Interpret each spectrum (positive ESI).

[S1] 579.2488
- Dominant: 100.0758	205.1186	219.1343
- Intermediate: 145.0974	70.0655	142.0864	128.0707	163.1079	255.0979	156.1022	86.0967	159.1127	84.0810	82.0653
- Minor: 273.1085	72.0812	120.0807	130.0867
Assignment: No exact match. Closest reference: Aerobactin, CC(=O)N(O)CCCCC(NC(=O)CC(O)(CC(=O)NC(CCCCN(O)C(C)=O)C(=O)O)C(=O)O)C(=O)O ([M+H]+ 565.2352), shifted by +14.0157 (+CH2). Formula C23H38N4O13, [M+H]+. The formula is firmer than the structure. Eluted at 5.3 min.
Annotated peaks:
- 82.0653: C5H8N+
- 84.0810: C5H10N+
- 100.0758: C5H10NO+
- 128.0707: C6H10NO2+
- 130.0867: C6H12NO2+
- 142.0864: C7H12NO2+
- 145.0974: C6H13N2O2+
- 156.1022: C8H14NO2+
- 159.1127: C7H15N2O2+
- 163.1079: C6H15N2O3+
- 205.1186: C8H17N2O4+
- 219.1343: C9H19N2O4+
- 255.0979: C11H15N2O5+
- 273.1085: C11H17N2O6+

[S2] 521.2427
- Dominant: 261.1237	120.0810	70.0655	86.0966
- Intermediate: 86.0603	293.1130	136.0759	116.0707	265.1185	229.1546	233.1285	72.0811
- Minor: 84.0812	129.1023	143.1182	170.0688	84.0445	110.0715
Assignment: Composition C28H33N4O6+; not identified further. Likely class: Carboxylic acids and derivatives. Confidence 0.96. Eluted at 5.2 min.
Annotated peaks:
- 70.0655: C4H8N+
- 72.0811: C4H10N+
- 84.0812: C5H10N+
- 86.0603: C4H8NO+
- 86.0966: C5H12N+
- 116.0707: C5H10NO2+
- 120.0810: C8H10N+
- 136.0759: C8H10NO+
- 229.1546: C11H21N2O3+
- 233.1285: C13H17N2O2+
- 261.1237: C14H17N2O3+
- 265.1185: C13H17N2O4+
- 293.1130: C14H17N2O5+

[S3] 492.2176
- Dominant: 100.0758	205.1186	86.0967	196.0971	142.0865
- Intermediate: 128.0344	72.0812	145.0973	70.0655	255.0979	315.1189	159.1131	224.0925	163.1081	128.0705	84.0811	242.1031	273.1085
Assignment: Likely formula C20H33N3O11 ([M+H]+, ion C20H34N3O11+). Likely class: Carboxylic acids and derivatives. Confidence 0.97. Eluted at 6.0 min.
Candidates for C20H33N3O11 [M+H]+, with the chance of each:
- CC(=O)N(O)CCCCC(NC(=O)CC(O)(CC(=O)NC(CC(C)C)C(=O)O)C(=O)O)C(=O)O (in silico), p=6%
- CC(=O)N(O)CCCCC(NC(=O)CC(O)(CC(=O)O)C(=O)NC(CC(C)C)C(=O)O)C(=O)O (in silico), p=4%
- other, p=90%
Annotated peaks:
- 70.0655: C4H8N+
- 72.0812: C4H10N+
- 84.0811: C5H10N+
- 86.0967: C5H12N+
- 100.0758: C5H10NO+
- 128.0344: C5H6NO3+
- 128.0705: C6H10NO2+
- 142.0865: C7H12NO2+
- 145.0973: C6H13N2O2+
- 159.1131: C7H15N2O2+
- 163.1081: C6H15N2O3+
- 196.0971: C10H14NO3+
- 205.1186: C8H17N2O4+
- 224.0925: C11H14NO4+
- 242.1031: C11H16NO5+
- 255.0979: C11H15N2O5+
- 273.1085: C11H17N2O6+
- 315.1189: C13H19N2O7+ loss of C7H15NO4

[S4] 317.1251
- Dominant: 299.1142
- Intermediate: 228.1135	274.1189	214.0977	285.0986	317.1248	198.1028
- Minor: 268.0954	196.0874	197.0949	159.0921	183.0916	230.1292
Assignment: Likely formula C15H16N4O4 ([M+H]+, ion C15H17N4O4+). Likely class: Pteridines and derivatives. Confidence 0.97. Eluted at 6.2 min.
Annotated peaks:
- 198.1028: C12H12N3+ loss of C3H5NO4
- 214.0977: C12H12N3O+ loss of C3H5NO3
- 228.1135: C13H14N3O+ loss of C2H3NO3
- 274.1189: C14H16N3O3+ loss of HNCO
- 285.0986: C14H13N4O3+ loss of CH4O
- 299.1142: C15H15N4O3+ loss of H2O
- 317.1248: C15H17N4O4+ precursor

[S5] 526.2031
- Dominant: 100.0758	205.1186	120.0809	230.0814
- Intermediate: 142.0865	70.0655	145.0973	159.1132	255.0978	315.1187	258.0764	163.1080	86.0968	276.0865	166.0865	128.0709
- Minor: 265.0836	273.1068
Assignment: Likely formula C23H31N3O11 ([M+H]+, ion C23H32N3O11+). Likely class: Carboxylic acids and derivatives. Confidence 1.00. Eluted at 6.4 min.
Candidates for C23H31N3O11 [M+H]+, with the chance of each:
- CC(=O)N(O)CCCCC(NC(=O)CC(O)(CC(=O)NC(Cc1ccccc1)C(=O)O)C(=O)O)C(=O)O (in silico), p=15%
- CC(=O)N(O)CCCCC(NC(=O)CC(O)(CC(=O)O)C(=O)NC(Cc1ccccc1)C(=O)O)C(=O)O (in silico), p=7%
- other, p=78%
Annotated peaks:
- 70.0655: C4H8N+
- 86.0968: C5H12N+
- 100.0758: C5H10NO+
- 120.0809: C8H10N+
- 128.0709: C6H10NO2+
- 142.0865: C7H12NO2+
- 145.0973: C6H13N2O2+
- 159.1132: C7H15N2O2+
- 163.1080: C6H15N2O3+
- 166.0865: C9H12NO2+
- 205.1186: C8H17N2O4+
- 230.0814: C13H12NO3+
- 255.0978: C11H15N2O5+
- 258.0764: C14H12NO4+
- 276.0865: C14H14NO5+
- 315.1187: C13H19N2O7+

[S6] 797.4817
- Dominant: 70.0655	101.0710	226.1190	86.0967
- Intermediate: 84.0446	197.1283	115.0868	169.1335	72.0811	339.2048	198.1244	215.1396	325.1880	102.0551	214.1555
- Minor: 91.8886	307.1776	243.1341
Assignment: Composition C37H65N8O11+; not identified further. Confidence 0.91. Eluted at 6.2 min.
Annotated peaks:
- 70.0655: C4H8N+
- 72.0811: C4H10N+
- 84.0446: C4H6NO+
- 86.0967: C5H12N+
- 101.0710: C4H9N2O+
- 102.0551: C4H8NO2+
- 115.0868: C5H11N2O+
- 169.1335: C9H17N2O+
- 197.1283: C10H17N2O2+
- 198.1244: C9H16N3O2+
- 214.1555: C10H20N3O2+
- 215.1396: C10H19N2O3+
- 226.1190: C10H16N3O3+
- 243.1341: C11H19N2O4+
- 307.1776: C15H23N4O3+
- 339.2048: C17H23N8+

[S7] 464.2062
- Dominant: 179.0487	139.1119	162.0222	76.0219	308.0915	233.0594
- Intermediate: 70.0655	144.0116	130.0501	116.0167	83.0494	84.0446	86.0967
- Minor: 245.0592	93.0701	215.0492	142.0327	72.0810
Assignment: Level 3: C19H33N3O8S | [M+H]+ | 4-hydroxynonenal glutathione or isomer | O=C(O)CNC(=O)C(CSC(CC=O)C(O)CCCCC)NC(=O)CCC(N)C(=O)O. Class: Organic acids and derivatives > Carboxylic acids and derivatives. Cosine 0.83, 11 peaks. Eluted at 6.0 min.
Annotated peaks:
- 76.0219: C2H6NS+
- 83.0494: C5H7O+
- 84.0446: C4H6NO+
- 86.0967: C5H12N+
- 116.0167: C4H6NOS+
- 130.0501: C5H8NO3+
- 139.1119: C9H15O+
- 162.0222: C5H8NO3S+
- 308.0915: C10H18N3O6S+ loss of C9H16O2

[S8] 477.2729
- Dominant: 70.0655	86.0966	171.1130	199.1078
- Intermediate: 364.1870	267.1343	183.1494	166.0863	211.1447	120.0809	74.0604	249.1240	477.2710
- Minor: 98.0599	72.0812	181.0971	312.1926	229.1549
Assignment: Likely formula C24H36N4O6 ([M+H]+, ion C24H37N4O6+). Likely class: Polypeptides. Confidence 0.99. Eluted at 5.6 min.
Candidates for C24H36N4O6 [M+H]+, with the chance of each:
- CCC(C)C(N)C(=O)N1CCCC1C(=O)NC(C(=O)NC(Cc1ccccc1)C(=O)O)C(C)O (in silico), p=21%
- other, p=79%
Annotated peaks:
- 70.0655: C4H8N+
- 72.0812: C4H10N+
- 74.0604: C3H8NO+
- 86.0966: C5H12N+
- 98.0599: C5H8NO+
- 120.0809: C8H10N+
- 166.0863: C9H12NO2+
- 171.1130: C8H15N2O2+
- 183.1494: C10H19N2O+
- 199.1078: C9H15N2O3+
- 211.1447: C11H19N2O2+
- 249.1240: C13H17N2O3+
- 267.1343: C13H19N2O4+
- 364.1870: C18H26N3O5+ loss of C6H11NO
- 477.2710: C24H37N4O6+ precursor

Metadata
Source given for the study: 818|Bacteroides thetaiotaomicron
Mass spectrometer: Q Exactive
Time: 72 h
Medium: PSB
Treatment: Beef extract
Extract: C18 SPE, methanol-water (1:1)
Method: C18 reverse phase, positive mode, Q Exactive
Dataset: Bacteroides thetaiotaomicron and burger ingredients
Tags: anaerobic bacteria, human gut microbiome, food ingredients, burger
